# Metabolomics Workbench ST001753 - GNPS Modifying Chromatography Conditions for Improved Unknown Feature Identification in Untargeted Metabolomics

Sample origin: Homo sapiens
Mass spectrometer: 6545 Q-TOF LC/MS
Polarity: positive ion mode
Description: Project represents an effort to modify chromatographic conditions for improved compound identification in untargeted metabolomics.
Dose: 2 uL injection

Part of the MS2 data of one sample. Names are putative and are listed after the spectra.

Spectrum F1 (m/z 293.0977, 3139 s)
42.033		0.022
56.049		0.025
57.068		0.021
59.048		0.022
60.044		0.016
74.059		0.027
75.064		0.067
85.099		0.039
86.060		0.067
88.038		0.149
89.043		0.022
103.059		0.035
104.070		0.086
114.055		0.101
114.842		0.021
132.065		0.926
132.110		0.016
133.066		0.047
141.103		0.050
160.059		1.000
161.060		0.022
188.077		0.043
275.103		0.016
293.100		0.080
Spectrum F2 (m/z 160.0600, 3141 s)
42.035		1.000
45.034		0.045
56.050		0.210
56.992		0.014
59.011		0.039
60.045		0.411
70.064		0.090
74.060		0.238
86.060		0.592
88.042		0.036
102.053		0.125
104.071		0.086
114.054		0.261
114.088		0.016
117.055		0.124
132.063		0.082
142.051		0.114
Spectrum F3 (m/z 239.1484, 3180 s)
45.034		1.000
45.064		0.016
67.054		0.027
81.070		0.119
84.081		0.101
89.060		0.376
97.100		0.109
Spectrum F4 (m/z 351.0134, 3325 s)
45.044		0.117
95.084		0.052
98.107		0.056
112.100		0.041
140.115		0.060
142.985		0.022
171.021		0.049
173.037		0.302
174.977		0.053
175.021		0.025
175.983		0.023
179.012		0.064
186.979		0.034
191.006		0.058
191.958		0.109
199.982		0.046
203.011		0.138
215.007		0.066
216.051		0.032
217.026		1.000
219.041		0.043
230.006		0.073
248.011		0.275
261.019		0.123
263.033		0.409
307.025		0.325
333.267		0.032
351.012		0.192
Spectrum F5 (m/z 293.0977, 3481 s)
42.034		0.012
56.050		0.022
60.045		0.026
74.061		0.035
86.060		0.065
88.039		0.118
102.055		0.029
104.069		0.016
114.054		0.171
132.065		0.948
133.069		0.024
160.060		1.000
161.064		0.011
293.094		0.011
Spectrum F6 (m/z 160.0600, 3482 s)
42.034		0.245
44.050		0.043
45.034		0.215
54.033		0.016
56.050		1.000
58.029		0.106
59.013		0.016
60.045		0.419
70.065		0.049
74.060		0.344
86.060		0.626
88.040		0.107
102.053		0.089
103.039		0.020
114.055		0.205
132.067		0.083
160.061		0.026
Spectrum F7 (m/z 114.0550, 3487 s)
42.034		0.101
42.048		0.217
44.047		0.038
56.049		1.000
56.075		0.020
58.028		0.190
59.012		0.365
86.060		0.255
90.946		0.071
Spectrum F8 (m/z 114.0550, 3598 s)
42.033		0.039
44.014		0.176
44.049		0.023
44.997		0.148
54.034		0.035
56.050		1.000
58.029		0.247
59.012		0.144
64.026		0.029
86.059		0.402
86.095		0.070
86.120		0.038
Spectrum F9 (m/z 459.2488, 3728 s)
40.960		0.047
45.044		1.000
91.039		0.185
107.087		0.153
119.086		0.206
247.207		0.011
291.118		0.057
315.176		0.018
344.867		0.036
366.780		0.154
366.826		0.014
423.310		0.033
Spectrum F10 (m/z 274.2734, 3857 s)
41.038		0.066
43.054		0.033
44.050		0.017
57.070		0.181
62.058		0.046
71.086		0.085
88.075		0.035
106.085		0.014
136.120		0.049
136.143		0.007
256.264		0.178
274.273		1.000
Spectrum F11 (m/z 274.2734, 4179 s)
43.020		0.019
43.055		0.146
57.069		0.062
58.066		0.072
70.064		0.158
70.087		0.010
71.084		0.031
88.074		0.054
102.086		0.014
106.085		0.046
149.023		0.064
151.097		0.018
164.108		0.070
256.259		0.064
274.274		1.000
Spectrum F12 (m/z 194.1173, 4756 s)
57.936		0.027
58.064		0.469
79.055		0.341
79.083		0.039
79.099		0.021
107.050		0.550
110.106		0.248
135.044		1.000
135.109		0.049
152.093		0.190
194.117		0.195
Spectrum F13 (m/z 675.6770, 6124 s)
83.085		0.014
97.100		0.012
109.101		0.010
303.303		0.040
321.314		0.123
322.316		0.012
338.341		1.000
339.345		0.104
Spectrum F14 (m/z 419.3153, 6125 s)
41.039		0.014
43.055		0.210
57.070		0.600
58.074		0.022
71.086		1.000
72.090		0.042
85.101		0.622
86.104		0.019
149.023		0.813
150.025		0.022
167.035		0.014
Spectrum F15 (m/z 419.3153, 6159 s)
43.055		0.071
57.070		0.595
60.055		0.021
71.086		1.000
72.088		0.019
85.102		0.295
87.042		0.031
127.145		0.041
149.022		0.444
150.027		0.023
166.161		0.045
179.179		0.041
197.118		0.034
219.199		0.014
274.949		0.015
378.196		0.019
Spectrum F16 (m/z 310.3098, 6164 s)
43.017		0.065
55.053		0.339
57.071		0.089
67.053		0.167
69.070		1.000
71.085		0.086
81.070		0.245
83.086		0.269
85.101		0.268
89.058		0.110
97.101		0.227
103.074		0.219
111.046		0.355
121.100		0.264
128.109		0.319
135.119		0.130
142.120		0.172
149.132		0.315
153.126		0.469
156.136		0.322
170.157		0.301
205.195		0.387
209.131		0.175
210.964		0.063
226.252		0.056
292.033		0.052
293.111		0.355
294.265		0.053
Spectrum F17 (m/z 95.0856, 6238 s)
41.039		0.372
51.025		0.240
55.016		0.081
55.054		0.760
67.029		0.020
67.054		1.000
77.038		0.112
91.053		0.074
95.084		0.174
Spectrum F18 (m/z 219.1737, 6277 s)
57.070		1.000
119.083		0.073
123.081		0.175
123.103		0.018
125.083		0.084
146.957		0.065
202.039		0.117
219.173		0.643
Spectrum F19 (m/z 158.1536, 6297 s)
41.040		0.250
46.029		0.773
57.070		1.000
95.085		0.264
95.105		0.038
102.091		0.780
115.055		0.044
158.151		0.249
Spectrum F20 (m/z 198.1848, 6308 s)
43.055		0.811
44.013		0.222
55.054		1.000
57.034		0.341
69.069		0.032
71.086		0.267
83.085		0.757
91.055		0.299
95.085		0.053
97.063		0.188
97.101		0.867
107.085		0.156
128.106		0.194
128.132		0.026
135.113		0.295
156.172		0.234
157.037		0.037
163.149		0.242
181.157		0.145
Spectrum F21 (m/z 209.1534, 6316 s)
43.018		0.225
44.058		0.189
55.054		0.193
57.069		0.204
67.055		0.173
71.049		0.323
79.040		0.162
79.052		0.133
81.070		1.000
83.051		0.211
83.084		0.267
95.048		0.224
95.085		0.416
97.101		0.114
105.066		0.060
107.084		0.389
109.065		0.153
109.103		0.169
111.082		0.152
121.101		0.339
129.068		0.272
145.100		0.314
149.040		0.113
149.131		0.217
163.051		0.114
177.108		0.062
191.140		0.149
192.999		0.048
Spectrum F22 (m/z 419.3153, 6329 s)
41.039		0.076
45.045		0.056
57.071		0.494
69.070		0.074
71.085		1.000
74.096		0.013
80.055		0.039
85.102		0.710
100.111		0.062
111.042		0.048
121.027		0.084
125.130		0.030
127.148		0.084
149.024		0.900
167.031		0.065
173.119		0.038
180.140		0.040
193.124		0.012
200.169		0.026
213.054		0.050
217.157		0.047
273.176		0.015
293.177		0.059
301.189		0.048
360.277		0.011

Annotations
F1 (293.0977): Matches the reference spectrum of EDTA. Formula C10H16N2O8, ion [M+H]+, structure O=C(O)CN(CCN(CC(=O)O)CC(=O)O)CC(=O)O.
Peak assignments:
- 293.100 precursor
- 160.059 C6H10NO4+
- 132.065 C5H10NO3+
- 114.055 C5H8NO2+
- 104.070 C4H10NO2+
- 86.060 C4H8NO+
- 74.059 C3H8NO+
- 60.044 C2H6NO+
- 56.049 C3H6N+
F2 (160.0600): The ion is C6H10NO4+. Likely class: Carboxylic acids and derivatives. May be an in-source fragment of F1.
Peak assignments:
- 117.055 C5H9O3+
- 114.054 C5H8NO2+
- 104.071 C4H10NO2+
- 86.060 C4H8NO+
- 74.060 C3H8NO+
- 70.064 C4H8N+
- 60.045 C2H6NO+
- 56.050 C3H6N+
- 45.034 C2H5O+
- 42.035 C2H4N+
F3 (239.1484): C10H23O6+ fits the precursor and fragments; [M+H]+ of C10H22O6. Structure not assigned.
Peak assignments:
- 97.100 C7H13+
- 89.060 C4H9O2+
- 81.070 C6H9+
- 45.034 C2H5O+
F4 (351.0134): Unassigned.
F5 (293.0977): C10H16N2O8, seen as [M+H]+. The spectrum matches EDTA, O=C(O)CN(CCN(CC(=O)O)CC(=O)O)CC(=O)O (MSI level 2).
Peak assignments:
- 293.094 precursor
- 160.060 C6H10NO4+
- 132.065 C5H10NO3+
- 114.054 C5H8NO2+
- 102.055 C4H8NO2+
- 88.039 C3H6NO2+
- 86.060 C4H8NO+
- 74.061 C3H8NO+
- 60.045 C2H6NO+
- 56.050 C3H6N+
F6 (160.0600): The ion is C6H10NO4+. Confidence 0.99. Co-elutes with F5, which gives this ion as a fragment: possibly formed in the source.
Peak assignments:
- 160.061 precursor
- 114.055 C5H8NO2+
- 88.040 C3H6NO2+
- 86.060 C4H8NO+
- 74.060 C3H8NO+
- 70.065 C4H8N+
- 60.045 C2H6NO+
- 58.029 C2H4NO+
- 56.050 C3H6N+
- 44.050 C2H6N+
- 42.034 C2H4N+
F7 (114.0550): The ion is C5H8NO2+. Another ion of the same compound would help confirm this.
Peak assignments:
- 86.060 C4H8NO+
- 56.049 C3H6N+
- 42.034 C2H4N+
F8 (114.0550): The ion is C5H8NO2+. Possibly formed in the source. Confidence 0.97.
Peak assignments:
- 86.059 C4H8NO+
- 59.012 C2H3O2+
- 58.029 C2H4NO+
- 56.050 C3H6N+
- 44.997 CHO2+
F9 (459.2488): Not annotated.
F10 (274.2734): The ion is C16H36NO2+.
Peak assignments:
- 274.273 precursor
- 256.264 C16H34NO+
- 71.086 C5H11+
- 57.070 C4H9+
- 43.054 C3H7+
- 41.038 C3H5+
F11 (274.2734): C16H36NO2+; most likely C16H35NO2 as [M+H]+. No structure assigned. Confidence 0.90.
Ranked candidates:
- Lauryldiethanolamine, CCCCCCCCCCCCN(CCO)CCO as [M+H]+ (33%)
- Palmitic acid, CCCCCCCCCCCCCCCC(=O)O as [M+NH4]+ (4%)
- other (63%)
Peak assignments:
- 274.274 precursor
- 106.085 C4H12NO2+
- 70.064 C4H8N+
- 57.069 C4H9+
- 43.055 C3H7+
F12 (194.1173): The ion is C11H16NO2+. Confidence 1.00.
Peak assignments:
- 194.117 precursor
- 135.044 C8H7O2+
- 107.050 C7H7O+
- 79.055 C6H7+
- 58.064 C3H8N+
F13 (675.6770): The ion is C44H87N2O2+. Confidence 0.99.
Peak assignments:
- 338.341 C22H44NO+
- 321.314 C22H41O+
- 303.303 C22H39+
F14 (419.3153): [M+H]+, C26H42O4, CC(CCOC(=O)c1ccccc1C(=O)OCCC(C)CC(C)(C)C)CC(C)(C)C, Bis(3,5,5-trimethylhexyl) phthalate [level 2] Regioisomers cannot be ruled out by MS2.
Peak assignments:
- 149.023 C8H5O3+
- 85.101 C6H13+
- 71.086 C5H11+
- 57.070 C4H9+
- 43.055 C3H7+
F15 (419.3153): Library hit: Bis(3,5,5-trimethylhexyl) phthalate; C26H42O4; [M+H]+; CC(CCOC(=O)c1ccccc1C(=O)OCCC(C)CC(C)(C)C)CC(C)(C)C. Regioisomers cannot be ruled out by MS2.
Peak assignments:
- 85.102 C6H13+
- 71.086 C5H11+
- 57.070 C4H9+
- 43.055 C3H7+
F16 (310.3098): The ion is C20H40NO+.
Peak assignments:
- 226.252 C15H32N+
- 153.126 C10H17O+
- 149.132 C11H17+
- 121.100 C9H13+
- 97.101 C7H13+
- 85.101 C6H13+
- 83.086 C6H11+
- 81.070 C6H9+
- 71.085 C5H11+
- 69.070 C5H9+
- 57.071 C4H9+
- 55.053 C4H7+
- 43.017 C2H3O+
F17 (95.0856): The ion is C7H11+.
Peak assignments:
- 67.054 C5H7+
- 55.054 C4H7+
- 41.039 C3H5+
F18 (219.1737): The ion is C15H23O+.
Peak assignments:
- 219.173 precursor
- 123.081 C8H11O+
- 57.070 C4H9+
F19 (158.1536): C9H20NO+; most likely C9H19NO as [M+H]+. No structure assigned. Confidence 0.99.
Peak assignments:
- 102.091 C5H12NO+
- 95.085 C7H11+
- 57.070 C4H9+
- 46.029 CH4NO+
F20 (198.1848): C12H24NO+; most likely C12H23NO as [M+H]+. No structure assigned. Confidence 0.89.
Ranked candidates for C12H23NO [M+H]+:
- Azacyclotridecan-2-one, O=C1CCCCCCCCCCCN1 (26%)
- 4-nonylazetidin-2-one, CCCCCCCCCC1CC(=O)N1 (4%)
- other (70%)
Peak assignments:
- 128.106 C7H14NO+
- 107.085 C8H11+
- 97.101 C7H13+
- 95.085 C7H11+
- 91.055 C7H7+
- 83.085 C6H11+
- 71.086 C5H11+
- 57.034 C3H5O+
- 55.054 C4H7+
- 44.013 CH2NO+
- 43.055 C3H7+
F21 (209.1534): The ion is C13H21O2+. Confidence 0.99.
Peak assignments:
- 145.100 C11H13+
- 121.101 C9H13+
- 109.065 C7H9O+
- 107.084 C8H11+
- 97.101 C7H13+
- 95.085 C7H11+
- 95.048 C6H7O+
- 81.070 C6H9+
- 71.049 C4H7O+
- 57.069 C4H9+
- 55.054 C4H7+
- 43.018 C2H3O+
F22 (419.3153): [M+H]+, C26H42O4, CC(C)CCCCCCOC(=O)c1ccccc1C(=O)OCCCCCCC(C)C, Diisononyl phthalate [level 2] Regioisomers cannot be ruled out by MS2.
Peak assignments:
- 149.024 C8H5O3+
- 85.102 C6H13+
- 71.085 C5H11+
- 57.071 C4H9+
